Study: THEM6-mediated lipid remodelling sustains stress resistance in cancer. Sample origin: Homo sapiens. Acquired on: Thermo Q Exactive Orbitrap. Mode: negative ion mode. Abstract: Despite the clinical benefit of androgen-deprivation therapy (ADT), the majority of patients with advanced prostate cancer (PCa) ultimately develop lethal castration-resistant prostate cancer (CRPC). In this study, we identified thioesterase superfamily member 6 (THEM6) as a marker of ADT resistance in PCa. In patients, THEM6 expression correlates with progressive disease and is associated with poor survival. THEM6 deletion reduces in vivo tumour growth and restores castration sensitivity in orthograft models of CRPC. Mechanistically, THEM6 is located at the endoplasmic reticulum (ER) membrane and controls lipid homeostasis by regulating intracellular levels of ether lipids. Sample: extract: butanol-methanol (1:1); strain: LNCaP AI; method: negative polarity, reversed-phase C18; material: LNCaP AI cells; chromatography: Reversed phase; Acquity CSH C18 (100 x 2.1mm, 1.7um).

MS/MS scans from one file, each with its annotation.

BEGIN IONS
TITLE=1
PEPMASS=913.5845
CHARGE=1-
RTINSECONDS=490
67.097 29
78.959 139 O3P-
146.042 33
146.149 33
152.996 202 C3H6O5P-
198.028 45
223.002 59 C6H8O7P-
241.012 525 C6H10O8P-
281.249 429 C18H33O2-
283.264 135 C18H35O2-
297.038 60 C9H14O9P-
331.264 75 C22H35O2-
333.281 615 C22H37O2-
409.872 38
417.243 68
426.084 44
544.403 39
579.292 59
913.584 999 C49H86O13P- (precursor)
END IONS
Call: Lipid: PI 18:1_22:3 (C49H87O13P, [M-H]-). Chain lengths come from the fragments; sn-positions and double-bond positions are open.

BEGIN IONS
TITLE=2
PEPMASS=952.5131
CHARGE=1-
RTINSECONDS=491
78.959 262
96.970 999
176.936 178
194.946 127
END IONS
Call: No annotation.

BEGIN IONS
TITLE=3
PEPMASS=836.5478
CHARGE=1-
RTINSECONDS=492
78.959 177 O3P-
152.996 449 C3H6O5P-
283.264 999 C18H35O2-
303.234 50 C20H31O2-
329.248 181 C22H33O2-
414.769 31
419.257 347 C21H40O6P-
437.266 164 C21H42O7P-
749.518 211
END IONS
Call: [M-H]- of PS 18:0_22:5, C46H80NO10P (rule-based lipid annotation). Chain lengths come from the fragments; sn-positions and double-bond positions are open.

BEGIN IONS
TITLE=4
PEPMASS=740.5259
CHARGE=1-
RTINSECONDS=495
279.233 999 C18H31O2-
281.249 474 C18H33O2-
740.526 72 C41H75NO8P- (precursor)
END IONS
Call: Lipid: PE 18:1_18:2 (C41H76NO8P, [M-H]-).

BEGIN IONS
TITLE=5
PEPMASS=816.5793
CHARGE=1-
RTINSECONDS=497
202.119 49
253.218 90 C16H29O2-
267.233 998 C17H31O2-
279.234 57 C18H31O2-
281.249 999 C18H33O2-
756.561 293
END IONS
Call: PC 17:1_18:1, C43H82NO8P, [M+HCOO]-; phosphatidylcholine by its class-specific fragments. Chain lengths come from the fragments; sn-positions and double-bond positions are open.

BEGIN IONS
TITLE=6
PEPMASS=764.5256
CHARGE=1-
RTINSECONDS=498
78.900 38
81.043 43
96.932 39
140.012 74 C2H7NO4P-
241.217 85 C15H29O2-
259.243 86 C19H31-
281.249 577 C18H33O2-
283.265 64 C18H35O2-
303.233 999 C20H31O2-
453.160 48
476.417 51
507.460 47
764.527 88 C43H75NO8P- (precursor)
END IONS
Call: Level 3: PE 18:1_20:4 | C43H76NO8P | [M-H]-.

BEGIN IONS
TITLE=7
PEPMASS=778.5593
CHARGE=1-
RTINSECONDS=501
86.985 40
131.920 43
200.050 48
211.096 47
246.995 48
255.233 999 C16H31O2-
276.965 45
365.896 46
387.718 56
661.937 45
718.544 241
END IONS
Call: Head-group and chain ions give phosphatidylcholine: PC 16:0_16:0, C40H80NO8P, [M+HCOO]-. The spectrum gives chain length, not branching or attachment site.

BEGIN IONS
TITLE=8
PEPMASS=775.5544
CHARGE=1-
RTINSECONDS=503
69.012 63
93.890 54
152.996 268 C3H6O5P-
281.248 999 C18H33O2-
283.264 626 C18H35O2-
403.036 62
458.225 69
487.151 65
541.317 61 C25H50O10P-
595.021 66
610.502 68
737.471 60
775.550 140 C42H80O10P- (precursor)
END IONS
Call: [M-H]- of PG 18:0_18:1, C42H81O10P (rule-based lipid annotation).

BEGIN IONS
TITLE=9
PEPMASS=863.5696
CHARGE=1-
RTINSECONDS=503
78.959 122 O3P-
96.970 57 H2O4P-
152.996 206 C3H6O5P-
223.002 162 C6H8O7P-
241.012 517 C6H10O8P-
255.233 142 C16H31O2-
259.022 48 C6H12O9P-
281.249 684 C18H33O2-
283.264 805 C18H35O2-
284.268 37
297.038 73 C9H14O9P-
301.218 53 C20H29O2-
302.220 40
309.281 158 C20H37O2-
419.257 138 C21H40O6P-
581.312 110 C27H50O11P-
765.528 45 C40H78O11P-
863.570 999 C45H84O13P- (precursor)
END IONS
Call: [M-H]- of PI 18:0_18:1, C45H85O13P (rule-based lipid annotation). Double-bond positions are not determined.

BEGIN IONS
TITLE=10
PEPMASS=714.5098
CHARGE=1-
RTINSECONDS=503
253.217 348 C16H29O2-
255.233 364 C16H31O2-
279.233 999 C18H31O2-
281.249 192 C18H33O2-
714.513 100 C39H73NO8P- (precursor)
END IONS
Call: [M-H]- of PE 34:2, C39H74NO8P (rule-based lipid annotation).

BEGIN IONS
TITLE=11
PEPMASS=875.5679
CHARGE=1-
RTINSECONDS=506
109.104 409
122.132 406
146.820 392
239.015 514
239.176 385
241.013 841
283.264 999 C18H35O2-
293.248 855 C19H33O2-
637.525 591 C35H73O9-
875.572 909 C46H84O13P- (precursor)
END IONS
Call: PI 18:0_19:2, C46H85O13P, [M-H]-; phosphatidylinositol by its class-specific fragments.

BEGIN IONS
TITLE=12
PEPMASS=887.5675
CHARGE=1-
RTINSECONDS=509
78.959 153 O3P-
96.970 36 H2O4P-
152.996 224 C3H6O5P-
223.001 153 C6H8O7P-
241.012 480 C6H10O8P-
283.264 792 C18H35O2-
297.038 71 C9H14O9P-
305.249 846 C20H33O2-
306.252 29
315.049 31
419.257 166 C21H40O6P-
581.311 171 C27H50O11P-
887.569 999 C47H84O13P- (precursor)
END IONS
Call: Lipid: PI 18:0_20:3 (C47H85O13P, [M-H]-). Double-bond positions are not determined.

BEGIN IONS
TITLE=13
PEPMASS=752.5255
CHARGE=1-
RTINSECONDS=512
140.012 70 C2H7NO4P-
162.140 56
269.249 667 C17H33O2-
303.233 999 C20H31O2-
337.968 63
752.526 117 C42H75NO8P- (precursor)
END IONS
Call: PE 17:0_20:4, C42H76NO8P, [M-H]-; phosphatidylethanolamine by its class-specific fragments. Double-bond positions are not determined.

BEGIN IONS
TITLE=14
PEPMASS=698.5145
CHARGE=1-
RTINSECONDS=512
200.955 59
253.217 999 C16H29O2-
281.248 204 C18H33O2-
462.300 34
698.516 88 C39H73NO7P- (precursor)
END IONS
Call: [M-H]- of PE O-34:3, C39H74NO7P. Estimated probability 0.98.

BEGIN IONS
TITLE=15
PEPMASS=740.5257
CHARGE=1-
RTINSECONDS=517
75.948 32
140.012 64 C2H7NO4P-
253.217 59 C16H29O2-
277.218 496 C18H29O2-
279.204 56
279.233 999 C18H31O2-
280.234 45
281.249 522 C18H33O2-
283.265 235 C18H35O2-
408.875 37
422.038 37
740.528 82 C41H75NO8P- (precursor)
END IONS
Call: Level 3: PE 36:3 | C41H76NO8P | [M-H]-. Only the total of carbons and double bonds is known.

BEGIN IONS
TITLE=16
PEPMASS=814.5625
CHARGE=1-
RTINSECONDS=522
78.959 223 O3P-
96.970 59 H2O4P-
152.996 500 C3H6O5P-
281.249 412 C18H33O2-
309.280 999 C20H37O2-
310.285 34
337.310 41 C22H41O2-
417.244 89 C28H33O3-
445.273 337 C23H42O6P-
463.285 150 C23H44O7P-
727.531 330 C41H76O8P-
814.563 54 C44H81NO10P- (precursor)
END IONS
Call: PS 18:1_20:1, C44H82NO10P, [M-H]-; phosphatidylserine by its class-specific fragments.

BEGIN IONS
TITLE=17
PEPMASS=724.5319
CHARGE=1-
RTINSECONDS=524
279.233 999 C18H31O2-
281.248 164 C18H33O2-
462.300 103 C23H45NO6P-
724.531 92 C41H75NO7P- (precursor)
END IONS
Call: Ion C41H75NO7P-, likely [M-H]- of C41H76NO7P; structure open. Estimated probability 0.98.

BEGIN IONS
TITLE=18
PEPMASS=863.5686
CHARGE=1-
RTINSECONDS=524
78.959 126 O3P-
96.969 51 H2O4P-
152.996 183 C3H6O5P-
223.002 113 C6H8O7P-
241.012 458 C6H10O8P-
259.022 63 C6H12O9P-
281.249 829 C18H33O2-
283.265 748 C18H35O2-
297.039 72 C9H14O9P-
325.184 47
419.256 200 C21H40O6P-
581.309 146 C27H50O11P-
863.570 999 C45H84O13P- (precursor)
END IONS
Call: PI 18:0_18:1, C45H85O13P, [M-H]-; phosphatidylinositol by its class-specific fragments. Chain lengths come from the fragments; sn-positions and double-bond positions are open.

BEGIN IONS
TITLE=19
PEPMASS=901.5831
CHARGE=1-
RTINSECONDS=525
75.909 40
78.959 56 O3P-
89.967 50
144.982 45
152.996 94 C3H6O5P-
212.116 57
223.001 61 C6H8O7P-
241.013 382 C6H10O8P-
265.904 43
283.264 86 C18H35O2-
297.280 566 C19H37O2-
305.249 472 C20H33O2-
334.372 48
433.273 64 C22H42O6P-
483.815 49
595.328 86 C28H52O11P-
625.153 52
901.584 999 C48H86O13P- (precursor)
END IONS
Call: Fragments are those of a phosphatidylinositol. Mass fits PI 19:0_20:3, C48H87O13P, as [M-H]-. Chain lengths come from the fragments; sn-positions and double-bond positions are open.

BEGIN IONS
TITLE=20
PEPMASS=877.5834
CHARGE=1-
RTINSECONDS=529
78.959 87 O3P-
152.996 156 C3H6O5P-
200.960 69
233.174 78
241.012 499 C6H10O8P-
283.265 766 C18H35O2-
295.263 563
419.261 253 C28H35O3-
636.823 76
744.765 73
772.977 84
877.586 999 C46H86O13P- (precursor)
END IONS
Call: Head-group and chain ions give phosphatidylinositol: PI 18:0_19:1, C46H87O13P, [M-H]-. Chain lengths come from the fragments; sn-positions and double-bond positions are open.

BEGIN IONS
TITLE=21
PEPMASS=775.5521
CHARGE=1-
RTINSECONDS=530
152.996 110 C3H6O5P-
281.249 999 C18H33O2-
283.265 374 C18H35O2-
775.553 236 C42H80O10P- (precursor)
END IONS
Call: Level 3: PG 18:0_18:1 | C42H81O10P | [M-H]-.

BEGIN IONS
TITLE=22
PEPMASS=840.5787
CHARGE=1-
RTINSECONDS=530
78.959 337 O3P-
96.969 68 H2O4P-
123.888 36
152.996 724 C3H6O5P-
155.817 41
281.248 329 C18H33O2-
305.250 79 C20H33O2-
335.296 999 C22H39O2-
337.311 76 C22H41O2-
417.243 55 C28H33O3-
471.285 353
489.298 163 C25H46O7P-
753.547 410
794.820 44
END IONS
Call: phosphatidylserine; PS 18:1_22:2; C46H84NO10P; [M-H]-. Double-bond positions are not determined.

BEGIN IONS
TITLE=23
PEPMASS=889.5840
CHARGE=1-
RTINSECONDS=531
78.959 118 O3P-
96.970 34 H2O4P-
152.996 189 C3H6O5P-
223.002 113 C6H8O7P-
241.012 505 C6H10O8P-
259.023 51 C6H12O9P-
283.264 706 C18H35O2-
297.038 49 C9H14O9P-
307.264 781 C20H35O2-
315.048 31 C9H16O10P-
419.258 183
581.313 95
599.321 32 C27H52O12P-
889.585 999 C47H86O13P- (precursor)
END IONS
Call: Lipid: PI 18:0_20:2 (C47H87O13P, [M-H]-).

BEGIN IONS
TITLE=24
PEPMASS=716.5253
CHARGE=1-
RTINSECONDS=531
255.233 761 C16H31O2-
281.249 999 C18H33O2-
282.251 34
716.525 67 C39H75NO8P- (precursor)
END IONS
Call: Lipid: PE 16:0_18:1 (C39H76NO8P, [M-H]-). Double-bond positions are not determined.

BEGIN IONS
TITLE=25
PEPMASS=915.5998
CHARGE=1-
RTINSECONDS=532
65.024 44 CH5O3-
78.959 80 O3P-
105.025 48
146.100 46
152.995 278 C3H6O5P-
163.115 49
223.001 81 C6H8O7P-
241.012 564 C6H10O8P-
283.264 586 C18H35O2-
333.281 733 C22H37O2-
419.255 64
526.181 51
915.603 999 C49H88O13P- (precursor)
END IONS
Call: Lipid: PI 18:0_22:3 (C49H89O13P, [M-H]-).
